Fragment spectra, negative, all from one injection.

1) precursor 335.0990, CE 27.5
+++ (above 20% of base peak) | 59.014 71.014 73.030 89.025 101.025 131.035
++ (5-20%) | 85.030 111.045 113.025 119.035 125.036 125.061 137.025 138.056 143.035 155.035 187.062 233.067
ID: Level 3: related to the [M-H]- ion of 2-methylidene-4-[(2R,3R,4S,5S,6R)-3,4,5-trihydroxy-6-(hydroxymethyl)oxan-2-yl]oxybutanoic acid, C=C(CCOC1OC(CO)C(O)C(O)C1O)C(=O)O, with +C2H2O2 (+58.0055 Da). Ion C13H19O10-, neutral C13H20O10. Treat the relationship as a lead only. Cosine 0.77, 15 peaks.

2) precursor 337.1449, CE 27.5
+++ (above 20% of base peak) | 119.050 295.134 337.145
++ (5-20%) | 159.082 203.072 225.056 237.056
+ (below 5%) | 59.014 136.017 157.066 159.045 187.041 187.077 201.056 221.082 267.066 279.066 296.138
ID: Composition C21H21O4-; not identified further. Confidence 1.00.

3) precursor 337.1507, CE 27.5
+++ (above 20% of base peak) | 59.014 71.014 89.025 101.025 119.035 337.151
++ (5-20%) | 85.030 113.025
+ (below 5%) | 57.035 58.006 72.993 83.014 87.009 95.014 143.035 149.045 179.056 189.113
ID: Composition C14H25O9-; not identified further. Confidence 1.00.

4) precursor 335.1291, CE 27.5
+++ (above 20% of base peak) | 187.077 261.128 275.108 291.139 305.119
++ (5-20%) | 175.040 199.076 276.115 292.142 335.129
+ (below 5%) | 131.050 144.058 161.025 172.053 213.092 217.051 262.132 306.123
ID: Composition C21H19O4-; not identified further. Confidence 0.99.

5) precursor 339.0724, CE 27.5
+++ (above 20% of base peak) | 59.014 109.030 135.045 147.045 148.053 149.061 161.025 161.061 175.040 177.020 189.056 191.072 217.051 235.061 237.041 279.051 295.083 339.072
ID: Composition C15H15O9-; not identified further. Confidence 1.00.

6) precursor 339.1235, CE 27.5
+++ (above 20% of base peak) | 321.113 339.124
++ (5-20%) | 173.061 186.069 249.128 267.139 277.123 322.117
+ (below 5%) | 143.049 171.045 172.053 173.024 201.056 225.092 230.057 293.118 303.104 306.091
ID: Composition C20H19O5-; not identified further. Confidence 0.90.

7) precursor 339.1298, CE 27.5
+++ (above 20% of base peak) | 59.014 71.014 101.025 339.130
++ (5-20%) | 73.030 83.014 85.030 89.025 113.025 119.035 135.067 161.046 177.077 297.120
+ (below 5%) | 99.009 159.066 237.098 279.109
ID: Composition C13H23O10-; not identified further. Confidence 1.00.

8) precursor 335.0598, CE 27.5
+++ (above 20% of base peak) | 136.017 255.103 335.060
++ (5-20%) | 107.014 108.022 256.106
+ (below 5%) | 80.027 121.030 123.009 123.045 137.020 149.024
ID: Ion formula probably C16H15O6S-. Confidence 0.69.

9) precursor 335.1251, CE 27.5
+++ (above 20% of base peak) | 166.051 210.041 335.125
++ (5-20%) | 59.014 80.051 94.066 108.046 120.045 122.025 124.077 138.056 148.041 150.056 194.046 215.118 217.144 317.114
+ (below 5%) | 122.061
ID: C16H19N2O6-; most likely C16H20N2O6 as [M-H]-. No structure assigned. Confidence 0.93.

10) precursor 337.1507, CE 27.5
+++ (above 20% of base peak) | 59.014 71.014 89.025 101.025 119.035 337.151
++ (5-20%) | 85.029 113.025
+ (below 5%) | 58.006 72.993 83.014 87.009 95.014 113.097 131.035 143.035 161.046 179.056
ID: Composition C14H25O9-; not identified further. Confidence 1.00.

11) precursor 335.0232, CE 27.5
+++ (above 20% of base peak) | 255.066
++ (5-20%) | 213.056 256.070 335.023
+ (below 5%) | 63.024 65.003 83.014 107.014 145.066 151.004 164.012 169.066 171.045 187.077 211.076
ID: C15H11O7S-; most likely C15H12O7S as [M-H]-. No structure assigned. Confidence 0.98.

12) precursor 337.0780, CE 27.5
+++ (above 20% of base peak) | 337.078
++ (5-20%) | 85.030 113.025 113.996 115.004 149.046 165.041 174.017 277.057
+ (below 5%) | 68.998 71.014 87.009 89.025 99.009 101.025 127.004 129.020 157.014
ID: Level 3: C12H18O11 | [M-H]- | ascorbyl glucoside or isomer | O=C1OC(C(O)CO)C(O)=C1OC1OC(CO)C(O)C(O)C1O. Belongs to Lipids and lipid-like molecules / Fatty Acyls.

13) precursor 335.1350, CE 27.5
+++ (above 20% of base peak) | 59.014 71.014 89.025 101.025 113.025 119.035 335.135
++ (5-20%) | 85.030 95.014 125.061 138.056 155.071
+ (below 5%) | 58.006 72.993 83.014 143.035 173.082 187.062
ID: C14H23O9-; most likely C14H24O9 as [M-H]-. No structure assigned. Confidence 0.99.

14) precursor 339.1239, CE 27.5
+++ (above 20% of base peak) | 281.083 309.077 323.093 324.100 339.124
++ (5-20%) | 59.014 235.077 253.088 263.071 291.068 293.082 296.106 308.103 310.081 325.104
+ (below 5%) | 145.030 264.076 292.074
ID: Composition C20H19O5-; not identified further. Confidence 1.00.

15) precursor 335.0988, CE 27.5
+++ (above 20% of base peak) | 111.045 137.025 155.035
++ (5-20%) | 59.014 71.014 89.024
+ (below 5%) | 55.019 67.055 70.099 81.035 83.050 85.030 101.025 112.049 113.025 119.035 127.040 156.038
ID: C13H19O10-; most likely C13H20O10 as [M-H]-. No structure assigned. Class: Organooxygen compounds. Confidence 0.96.

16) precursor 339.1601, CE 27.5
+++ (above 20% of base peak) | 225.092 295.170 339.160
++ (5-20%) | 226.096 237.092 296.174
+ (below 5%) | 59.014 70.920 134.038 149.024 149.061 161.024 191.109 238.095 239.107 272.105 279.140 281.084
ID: Composition C21H23O4-; not identified further. Confidence 1.00.

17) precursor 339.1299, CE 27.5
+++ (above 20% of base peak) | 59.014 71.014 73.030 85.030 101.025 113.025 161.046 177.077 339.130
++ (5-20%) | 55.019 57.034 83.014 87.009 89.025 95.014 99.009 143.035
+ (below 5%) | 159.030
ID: Composition C13H23O10-; not identified further. Class: Organooxygen compounds. Confidence 0.98.

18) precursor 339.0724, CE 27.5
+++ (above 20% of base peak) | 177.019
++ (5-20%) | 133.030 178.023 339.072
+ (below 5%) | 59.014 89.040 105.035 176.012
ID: C15H16O9, seen as [M-H]-. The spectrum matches Esculin, O=c1ccc2cc(OC3OC(CO)C(O)C(O)C3O)c(O)cc2o1 (MSI level 2). The spectrum does not separate it from Cichoriin (O=c1ccc2cc(O)c(OC3OC(CO)C(O)C(O)C3O)cc2o1). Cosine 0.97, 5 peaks.

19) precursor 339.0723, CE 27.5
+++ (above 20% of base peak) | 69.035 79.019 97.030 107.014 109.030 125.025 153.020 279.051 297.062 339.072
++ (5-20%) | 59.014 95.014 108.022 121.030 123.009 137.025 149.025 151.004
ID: Composition C15H15O9-; not identified further. Confidence 0.99.

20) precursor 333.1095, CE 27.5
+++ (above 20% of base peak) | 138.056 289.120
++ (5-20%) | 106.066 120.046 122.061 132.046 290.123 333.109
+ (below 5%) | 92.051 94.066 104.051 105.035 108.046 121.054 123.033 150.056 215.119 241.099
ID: C16H17N2O6-; most likely C16H18N2O6 as [M-H]-. No structure assigned. Confidence 0.98.

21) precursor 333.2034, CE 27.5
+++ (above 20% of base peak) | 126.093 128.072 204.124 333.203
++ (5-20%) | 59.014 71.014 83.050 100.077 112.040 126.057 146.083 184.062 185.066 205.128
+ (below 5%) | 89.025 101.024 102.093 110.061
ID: Ion formula probably C15H29N2O6-. Confidence 0.59.

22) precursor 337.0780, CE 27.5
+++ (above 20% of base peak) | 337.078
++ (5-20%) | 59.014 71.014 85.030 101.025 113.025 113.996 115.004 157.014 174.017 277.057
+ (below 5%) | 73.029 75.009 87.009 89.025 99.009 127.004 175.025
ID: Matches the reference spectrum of ascorbyl glucoside. Formula C12H18O11, ion [M-H]-, structure O=C1OC(C(O)CO)C(O)=C1OC1OC(CO)C(O)C(O)C1O. No standard was run, so an isomer is possible.

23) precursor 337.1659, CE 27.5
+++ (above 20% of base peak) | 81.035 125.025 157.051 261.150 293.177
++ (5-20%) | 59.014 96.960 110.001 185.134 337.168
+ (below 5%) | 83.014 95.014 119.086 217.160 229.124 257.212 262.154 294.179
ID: C18H25O6-; most likely C18H26O6 as [M-H]-. No structure assigned. Confidence 0.99.

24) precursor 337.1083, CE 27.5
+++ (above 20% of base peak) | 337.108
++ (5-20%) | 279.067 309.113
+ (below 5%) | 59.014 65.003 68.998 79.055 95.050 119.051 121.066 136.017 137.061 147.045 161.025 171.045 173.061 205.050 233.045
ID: Composition C20H17O5-; not identified further. Confidence 1.00.

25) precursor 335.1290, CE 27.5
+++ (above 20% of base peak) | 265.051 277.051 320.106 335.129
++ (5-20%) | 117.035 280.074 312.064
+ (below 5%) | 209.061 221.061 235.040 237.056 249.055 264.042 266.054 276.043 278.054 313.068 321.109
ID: C21H19O4-; most likely C21H20O4 as [M-H]-. No structure assigned. Confidence 0.99.

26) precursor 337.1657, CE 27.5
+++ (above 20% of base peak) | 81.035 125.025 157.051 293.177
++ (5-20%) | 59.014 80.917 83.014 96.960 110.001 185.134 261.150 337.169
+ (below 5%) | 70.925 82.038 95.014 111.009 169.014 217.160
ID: C18H25O6-; most likely C18H26O6 as [M-H]-. No structure assigned. Confidence 0.99.

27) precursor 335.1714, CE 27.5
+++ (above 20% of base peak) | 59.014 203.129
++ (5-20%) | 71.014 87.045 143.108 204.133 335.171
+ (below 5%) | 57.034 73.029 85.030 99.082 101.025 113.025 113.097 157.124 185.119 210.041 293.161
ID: Composition C15H27O8-; not identified further. Confidence 1.00.

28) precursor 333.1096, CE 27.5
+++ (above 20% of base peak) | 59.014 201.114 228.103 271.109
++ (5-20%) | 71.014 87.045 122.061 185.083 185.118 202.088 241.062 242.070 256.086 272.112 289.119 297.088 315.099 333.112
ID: C16H17N2O6-; most likely C16H18N2O6 as [M-H]-. No structure assigned. Confidence 0.96.

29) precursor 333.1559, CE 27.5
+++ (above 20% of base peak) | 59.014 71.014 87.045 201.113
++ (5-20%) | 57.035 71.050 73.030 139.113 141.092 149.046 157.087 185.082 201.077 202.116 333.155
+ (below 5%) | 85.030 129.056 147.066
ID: C15H25O8-; most likely C15H26O8 as [M-H]-. No structure assigned. Confidence 0.96.

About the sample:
Study organism: Amorpha fruticosa
Instrument: Q Exactive
Dataset: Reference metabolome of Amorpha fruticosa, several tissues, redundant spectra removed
